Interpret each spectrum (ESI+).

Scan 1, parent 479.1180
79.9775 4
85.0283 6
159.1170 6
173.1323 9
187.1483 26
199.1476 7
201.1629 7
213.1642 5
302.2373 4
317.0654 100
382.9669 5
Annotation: Ion formula C22H23O12+; adduct and structure open. Confidence 0.99. Retention time: 236 s.
Peak assignments: m/z 85.0283 C4H5O2+ | m/z 159.1170 C12H15+ | m/z 173.1323 C13H17+ | m/z 187.1483 C14H19+ | m/z 199.1476 C15H19+ | m/z 317.0654 C16H13O7+

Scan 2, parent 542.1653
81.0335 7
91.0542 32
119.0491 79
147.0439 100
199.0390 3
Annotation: Ion formula C27H28NO11+; adduct and structure open. Confidence 0.98. Retention time: 267 s.
Peak assignments: m/z 81.0335 C5H5O+ | m/z 91.0542 C7H7+ | m/z 119.0491 C8H7O+ | m/z 147.0439 C9H7O2+

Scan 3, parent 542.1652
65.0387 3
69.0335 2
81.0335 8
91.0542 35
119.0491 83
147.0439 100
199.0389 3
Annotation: Ion formula C27H28NO11+; adduct and structure open. Confidence 0.98. Retention time: 270 s.
Peak assignments: m/z 81.0335 C5H5O+ | m/z 91.0542 C7H7+ | m/z 119.0491 C8H7O+ | m/z 147.0439 C9H7O2+

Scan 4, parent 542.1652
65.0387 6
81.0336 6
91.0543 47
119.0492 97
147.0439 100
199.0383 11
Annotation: Tentative composition C27H28NO11+. Confidence 0.66. Retention time: 277 s.
Peak assignments: m/z 65.0387 C5H5+ | m/z 81.0336 C5H5O+ | m/z 91.0543 C7H7+ | m/z 119.0492 C8H7O+ | m/z 147.0439 C9H7O2+ | m/z 199.0383 C12H7O3+

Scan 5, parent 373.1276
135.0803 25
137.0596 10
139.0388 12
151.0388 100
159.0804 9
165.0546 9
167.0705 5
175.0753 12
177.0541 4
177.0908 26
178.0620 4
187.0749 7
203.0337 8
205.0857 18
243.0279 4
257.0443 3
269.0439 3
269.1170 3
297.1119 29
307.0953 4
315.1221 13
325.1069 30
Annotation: Ion formula C20H21O7+; adduct and structure open. Confidence 0.95. Retention time: 335 s.
Peak assignments: m/z 135.0803 C9H11O+ | m/z 137.0596 C8H9O2+ | m/z 139.0388 C7H7O3+ | m/z 151.0388 C8H7O3+ | m/z 159.0804 C11H11O+ | m/z 165.0546 C9H9O3+ | m/z 167.0705 C9H11O3+ | m/z 175.0753 C11H11O2+ | m/z 177.0541 C10H9O3+ | m/z 177.0908 C11H13O2+ | m/z 187.0749 C12H11O2+ | m/z 203.0337 C11H7O4+ | m/z 205.0857 C12H13O3+ | m/z 297.1119 C18H17O4+ | m/z 307.0953 C19H15O4+ | m/z 315.1221 C18H19O5+ | m/z 325.1069 C19H17O5+

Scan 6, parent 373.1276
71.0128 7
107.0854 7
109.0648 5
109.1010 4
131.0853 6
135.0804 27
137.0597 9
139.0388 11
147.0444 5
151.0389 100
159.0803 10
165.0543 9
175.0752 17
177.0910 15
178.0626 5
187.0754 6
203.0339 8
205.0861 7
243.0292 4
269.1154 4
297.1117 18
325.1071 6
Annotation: Ion formula C20H21O7+; adduct and structure open. Confidence 0.95. Retention time: 336 s.
Peak assignments: m/z 71.0128 C3H3O2+ | m/z 107.0854 C8H11+ | m/z 109.0648 C7H9O+ | m/z 109.1010 C8H13+ | m/z 131.0853 C10H11+ | m/z 135.0804 C9H11O+ | m/z 137.0597 C8H9O2+ | m/z 139.0388 C7H7O3+ | m/z 147.0444 C9H7O2+ | m/z 151.0389 C8H7O3+ | m/z 159.0803 C11H11O+ | m/z 165.0543 C9H9O3+ | m/z 175.0752 C11H11O2+ | m/z 177.0910 C11H13O2+ | m/z 187.0754 C12H11O2+ | m/z 203.0339 C11H7O4+ | m/z 205.0861 C12H13O3+ | m/z 243.0292 C13H7O5+ | m/z 297.1117 C18H17O4+ | m/z 325.1071 C19H17O5+

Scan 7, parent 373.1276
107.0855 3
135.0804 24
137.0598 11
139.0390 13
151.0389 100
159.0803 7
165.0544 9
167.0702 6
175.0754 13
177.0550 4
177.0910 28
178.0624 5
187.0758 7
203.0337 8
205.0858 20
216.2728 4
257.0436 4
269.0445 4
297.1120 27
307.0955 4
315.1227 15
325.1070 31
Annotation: Ion formula C20H21O7+; adduct and structure open. Confidence 0.95. Retention time: 336 s.
Peak assignments: m/z 135.0804 C9H11O+ | m/z 137.0598 C8H9O2+ | m/z 139.0390 C7H7O3+ | m/z 151.0389 C8H7O3+ | m/z 159.0803 C11H11O+ | m/z 165.0544 C9H9O3+ | m/z 167.0702 C9H11O3+ | m/z 175.0754 C11H11O2+ | m/z 177.0550 C10H9O3+ | m/z 177.0910 C11H13O2+ | m/z 187.0758 C12H11O2+ | m/z 203.0337 C11H7O4+ | m/z 205.0858 C12H13O3+ | m/z 297.1120 C18H17O4+ | m/z 315.1227 C18H19O5+ | m/z 325.1070 C19H17O5+

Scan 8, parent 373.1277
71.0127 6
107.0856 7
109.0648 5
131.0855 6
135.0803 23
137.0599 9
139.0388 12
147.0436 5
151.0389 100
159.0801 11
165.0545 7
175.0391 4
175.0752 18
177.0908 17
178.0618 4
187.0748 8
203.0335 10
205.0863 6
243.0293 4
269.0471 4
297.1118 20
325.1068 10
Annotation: Ion formula C20H21O7+; adduct and structure open. Confidence 0.95. Retention time: 337 s.
Peak assignments: m/z 71.0127 C3H3O2+ | m/z 107.0856 C8H11+ | m/z 109.0648 C7H9O+ | m/z 131.0855 C10H11+ | m/z 135.0803 C9H11O+ | m/z 137.0599 C8H9O2+ | m/z 139.0388 C7H7O3+ | m/z 147.0436 C9H7O2+ | m/z 151.0389 C8H7O3+ | m/z 159.0801 C11H11O+ | m/z 165.0545 C9H9O3+ | m/z 175.0752 C11H11O2+ | m/z 177.0908 C11H13O2+ | m/z 187.0748 C12H11O2+ | m/z 203.0335 C11H7O4+ | m/z 205.0863 C12H13O3+ | m/z 243.0293 C13H7O5+ | m/z 297.1118 C18H17O4+ | m/z 325.1068 C19H17O5+

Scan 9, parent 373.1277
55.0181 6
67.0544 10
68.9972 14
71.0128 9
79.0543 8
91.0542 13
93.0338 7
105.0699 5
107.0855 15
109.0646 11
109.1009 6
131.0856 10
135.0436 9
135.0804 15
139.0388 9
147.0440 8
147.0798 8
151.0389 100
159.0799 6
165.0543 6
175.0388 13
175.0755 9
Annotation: Ion formula C20H21O7+; adduct and structure open. Confidence 0.96. Retention time: 338 s.
Peak assignments: m/z 55.0181 C3H3O+ | m/z 67.0544 C5H7+ | m/z 68.9972 C3HO2+ | m/z 71.0128 C3H3O2+ | m/z 79.0543 C6H7+ | m/z 91.0542 C7H7+ | m/z 93.0338 C6H5O+ | m/z 105.0699 C8H9+ | m/z 107.0855 C8H11+ | m/z 109.0646 C7H9O+ | m/z 109.1009 C8H13+ | m/z 131.0856 C10H11+ | m/z 135.0436 C8H7O2+ | m/z 135.0804 C9H11O+ | m/z 139.0388 C7H7O3+ | m/z 147.0440 C9H7O2+ | m/z 147.0798 C10H11O+ | m/z 151.0389 C8H7O3+ | m/z 159.0799 C11H11O+ | m/z 165.0543 C9H9O3+ | m/z 175.0388 C10H7O3+ | m/z 175.0755 C11H11O2+

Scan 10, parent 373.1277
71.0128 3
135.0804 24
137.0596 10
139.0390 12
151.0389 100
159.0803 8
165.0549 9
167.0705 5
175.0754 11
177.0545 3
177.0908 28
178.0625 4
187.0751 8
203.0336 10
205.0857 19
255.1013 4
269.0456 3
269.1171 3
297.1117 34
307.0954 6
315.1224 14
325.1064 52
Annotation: Ion formula C20H21O7+; adduct and structure open. Confidence 0.95. Retention time: 338 s.
Peak assignments: m/z 135.0804 C9H11O+ | m/z 137.0596 C8H9O2+ | m/z 139.0390 C7H7O3+ | m/z 151.0389 C8H7O3+ | m/z 159.0803 C11H11O+ | m/z 165.0549 C9H9O3+ | m/z 167.0705 C9H11O3+ | m/z 175.0754 C11H11O2+ | m/z 177.0908 C11H13O2+ | m/z 187.0751 C12H11O2+ | m/z 203.0336 C11H7O4+ | m/z 205.0857 C12H13O3+ | m/z 255.1013 C16H15O3+ | m/z 297.1117 C18H17O4+ | m/z 307.0954 C19H15O4+ | m/z 315.1224 C18H19O5+ | m/z 325.1064 C19H17O5+

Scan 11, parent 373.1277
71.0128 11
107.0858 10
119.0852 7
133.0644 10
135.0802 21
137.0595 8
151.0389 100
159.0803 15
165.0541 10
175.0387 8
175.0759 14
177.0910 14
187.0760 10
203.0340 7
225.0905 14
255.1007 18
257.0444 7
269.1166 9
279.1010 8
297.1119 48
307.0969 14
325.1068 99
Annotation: Ion formula C20H21O7+; adduct and structure open. Confidence 0.95. Retention time: 339 s.
Peak assignments: m/z 71.0128 C3H3O2+ | m/z 107.0858 C8H11+ | m/z 119.0852 C9H11+ | m/z 133.0644 C9H9O+ | m/z 135.0802 C9H11O+ | m/z 137.0595 C8H9O2+ | m/z 151.0389 C8H7O3+ | m/z 159.0803 C11H11O+ | m/z 165.0541 C9H9O3+ | m/z 175.0387 C10H7O3+ | m/z 175.0759 C11H11O2+ | m/z 177.0910 C11H13O2+ | m/z 187.0760 C12H11O2+ | m/z 203.0340 C11H7O4+ | m/z 225.0905 C15H13O2+ | m/z 255.1007 C16H15O3+ | m/z 257.0444 C14H9O5+ | m/z 269.1166 C17H17O3+ | m/z 279.1010 C18H15O3+ | m/z 297.1119 C18H17O4+ | m/z 307.0969 C19H15O4+ | m/z 325.1068 C19H17O5+

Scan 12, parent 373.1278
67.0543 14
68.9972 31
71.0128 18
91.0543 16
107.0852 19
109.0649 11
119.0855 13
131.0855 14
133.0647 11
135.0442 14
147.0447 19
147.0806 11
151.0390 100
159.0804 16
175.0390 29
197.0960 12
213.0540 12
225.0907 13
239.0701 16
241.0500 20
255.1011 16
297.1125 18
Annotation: Tentative composition C20H21O7+. Confidence 0.84. Retention time: 339 s.
Peak assignments: m/z 67.0543 C5H7+ | m/z 68.9972 C3HO2+ | m/z 71.0128 C3H3O2+ | m/z 91.0543 C7H7+ | m/z 107.0852 C8H11+ | m/z 109.0649 C7H9O+ | m/z 119.0855 C9H11+ | m/z 131.0855 C10H11+ | m/z 133.0647 C9H9O+ | m/z 135.0442 C8H7O2+ | m/z 147.0447 C9H7O2+ | m/z 147.0806 C10H11O+ | m/z 151.0390 C8H7O3+ | m/z 159.0804 C11H11O+ | m/z 175.0390 C10H7O3+ | m/z 197.0960 C14H13O+ | m/z 213.0540 C13H9O3+ | m/z 225.0907 C15H13O2+ | m/z 239.0701 C15H11O3+ | m/z 241.0500 C14H9O4+ | m/z 255.1011 C16H15O3+ | m/z 297.1125 C18H17O4+

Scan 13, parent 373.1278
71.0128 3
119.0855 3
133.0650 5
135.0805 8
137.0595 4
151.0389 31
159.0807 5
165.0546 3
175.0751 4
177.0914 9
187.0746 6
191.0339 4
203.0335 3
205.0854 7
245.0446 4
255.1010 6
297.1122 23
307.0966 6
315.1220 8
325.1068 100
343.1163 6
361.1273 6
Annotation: Ion formula C20H21O7+; adduct and structure open. Confidence 1.00. Retention time: 339 s.
Peak assignments: m/z 133.0650 C9H9O+ | m/z 135.0805 C9H11O+ | m/z 151.0389 C8H7O3+ | m/z 159.0807 C11H11O+ | m/z 177.0914 C11H13O2+ | m/z 187.0746 C12H11O2+ | m/z 191.0339 C10H7O4+ | m/z 205.0854 C12H13O3+ | m/z 255.1010 C16H15O3+ | m/z 297.1122 C18H17O4+ | m/z 307.0966 C19H15O4+ | m/z 315.1220 C18H19O5+ | m/z 325.1068 C19H17O5+

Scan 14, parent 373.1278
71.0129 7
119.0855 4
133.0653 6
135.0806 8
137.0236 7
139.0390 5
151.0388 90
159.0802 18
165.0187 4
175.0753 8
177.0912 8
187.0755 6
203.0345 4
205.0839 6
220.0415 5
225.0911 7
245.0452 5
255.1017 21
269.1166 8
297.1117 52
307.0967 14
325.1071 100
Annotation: Likely formula C20H20O7 ([M+H]+, ion C20H21O7+). Confidence 0.80. Retention time: 340 s.
Possible structures for C20H20O7 [M+H]+ (probability): CC1CC2C(=O)C=C3OCOC34Oc3cc5c(cc3C(O)(C1C)C24)OCO5 21% | CC1CC2(O)C(=O)C=C3OCOC34Oc3cc5c(cc3C(C1C)C24)OCO5 15% | CC1CC2C(=O)C=C3OCOC34Oc3cc5c(cc3C(C1CO)C24)OCO5 9% | other 55%
Peak assignments: m/z 71.0129 C3H3O2+ | m/z 119.0855 C9H11+ | m/z 133.0653 C9H9O+ | m/z 135.0806 C9H11O+ | m/z 137.0236 C7H5O3+ | m/z 139.0390 C7H7O3+ | m/z 151.0388 C8H7O3+ | m/z 159.0802 C11H11O+ | m/z 165.0187 C8H5O4+ | m/z 175.0753 C11H11O2+ | m/z 177.0912 C11H13O2+ | m/z 187.0755 C12H11O2+ | m/z 203.0345 C11H7O4+ | m/z 225.0911 C15H13O2+ | m/z 245.0452 C13H9O5+ | m/z 255.1017 C16H15O3+ | m/z 269.1166 C17H17O3+ | m/z 297.1117 C18H17O4+ | m/z 307.0967 C19H15O4+ | m/z 325.1071 C19H17O5+

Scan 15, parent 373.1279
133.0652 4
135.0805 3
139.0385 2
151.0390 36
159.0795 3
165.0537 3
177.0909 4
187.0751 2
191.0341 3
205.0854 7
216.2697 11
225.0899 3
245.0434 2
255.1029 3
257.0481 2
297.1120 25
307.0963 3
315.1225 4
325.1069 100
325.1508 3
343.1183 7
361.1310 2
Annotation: Likely formula C20H20O7 ([M+H]+, ion C20H21O7+). Confidence 0.81. Retention time: 340 s.
Possible structures for C20H20O7 [M+H]+ (probability): CC1CC2C(=O)C=C3OCOC34Oc3cc5c(cc3C(O)(C1C)C24)OCO5 21% | CC1CC2(O)C(=O)C=C3OCOC34Oc3cc5c(cc3C(C1C)C24)OCO5 15% | CC1CC2C(=O)C=C3OCOC34Oc3cc5c(cc3C(C1CO)C24)OCO5 9% | other 55%
Peak assignments: m/z 151.0390 C8H7O3+ | m/z 177.0909 C11H13O2+ | m/z 205.0854 C12H13O3+ | m/z 297.1120 C18H17O4+ | m/z 325.1069 C19H17O5+ | m/z 343.1183 C19H19O6+

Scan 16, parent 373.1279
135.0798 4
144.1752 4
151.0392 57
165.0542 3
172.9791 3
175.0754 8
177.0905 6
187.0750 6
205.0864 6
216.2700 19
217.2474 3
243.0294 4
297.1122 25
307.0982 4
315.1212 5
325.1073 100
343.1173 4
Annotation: Likely formula C20H20O7 ([M+H]+, ion C20H21O7+). Confidence 0.81. Retention time: 341 s.
Possible structures for C20H20O7 [M+H]+ (probability): CC1CC2C(=O)C=C3OCOC34Oc3cc5c(cc3C(O)(C1C)C24)OCO5 21% | CC1CC2(O)C(=O)C=C3OCOC34Oc3cc5c(cc3C(C1C)C24)OCO5 15% | CC1CC2C(=O)C=C3OCOC34Oc3cc5c(cc3C(C1CO)C24)OCO5 9% | other 55%
Peak assignments: m/z 151.0392 C8H7O3+ | m/z 175.0754 C11H11O2+ | m/z 177.0905 C11H13O2+ | m/z 187.0750 C12H11O2+ | m/z 205.0864 C12H13O3+ | m/z 243.0294 C13H7O5+ | m/z 297.1122 C18H17O4+ | m/z 325.1073 C19H17O5+ | m/z 343.1173 C19H19O6+

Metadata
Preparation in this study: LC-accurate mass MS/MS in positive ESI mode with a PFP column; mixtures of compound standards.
Sample metadata: method: positive ESI, PFP column; run type: standard; material: mixture of reference compounds (metabolites and exposome chemicals)
Study: 2022 CASMI Contest - Raw Data
MassIVE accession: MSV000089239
